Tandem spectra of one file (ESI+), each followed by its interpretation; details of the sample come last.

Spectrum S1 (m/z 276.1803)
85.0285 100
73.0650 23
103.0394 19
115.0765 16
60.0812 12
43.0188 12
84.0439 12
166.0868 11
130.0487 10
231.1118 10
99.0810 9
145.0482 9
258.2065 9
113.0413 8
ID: Fragments are those of a acylcarnitine. Mass fits CAR 6:0;O, C13H25NO5, as [M+H]+. Retention 4.5 min.
Peak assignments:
60.0812 = C3H10N+
73.0650 = C4H9O+
84.0439 = C4H6NO+ loss of C9H20O4
85.0285 = C4H5O2+ loss of C9H21NO3
99.0810 = C6H11O+ loss of C7H15NO4
103.0394 = C4H7O3+ loss of C9H19NO2
130.0487 = C5H8NO3+ loss of C8H18O2

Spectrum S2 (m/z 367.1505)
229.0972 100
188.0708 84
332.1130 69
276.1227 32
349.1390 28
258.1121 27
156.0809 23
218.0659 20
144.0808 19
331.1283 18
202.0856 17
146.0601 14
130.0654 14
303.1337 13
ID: Level 3: C17H22N2O7 | [M+H]+ | 1-beta-D-Glucopyranosyl-L-tryptophan or isomer | n1(C2OC(CO)C(O)C(O)C2O)cc(CC(N)C(=O)O)c2ccccc21. (Nucleoside and nucleotide analogues). Retention 4.4 min.
Peak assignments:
130.0654 = C9H8N+
144.0808 = C10H10N+
146.0601 = C9H8NO+
156.0809 = C11H10N+
188.0708 = C11H10NO2+ loss of C6H13NO5
202.0856 = C12H12NO2+ loss of C5H11NO5
218.0659 = C8H12NO6+ loss of C9H11NO
229.0972 = C13H13N2O2+ loss of C4H10O5
258.1121 = C15H16NO3+ loss of C2H7NO4
276.1227 = C15H18NO4+ loss of C2H5NO3
303.1337 = C16H19N2O4+ loss of CH2O2 + H2O
332.1130 = C17H18NO6+ loss of H2O + NH3

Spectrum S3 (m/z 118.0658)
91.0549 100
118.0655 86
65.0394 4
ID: The ion is C8H8N+. Class: Indoles and derivatives. Retention 4.3 min.
Peak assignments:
91.0549 = C7H7+ loss of HCN
118.0655 = precursor

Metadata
Source: Homo sapiens
Mass spectrometer: 6545 Q-TOF LC/MS
Study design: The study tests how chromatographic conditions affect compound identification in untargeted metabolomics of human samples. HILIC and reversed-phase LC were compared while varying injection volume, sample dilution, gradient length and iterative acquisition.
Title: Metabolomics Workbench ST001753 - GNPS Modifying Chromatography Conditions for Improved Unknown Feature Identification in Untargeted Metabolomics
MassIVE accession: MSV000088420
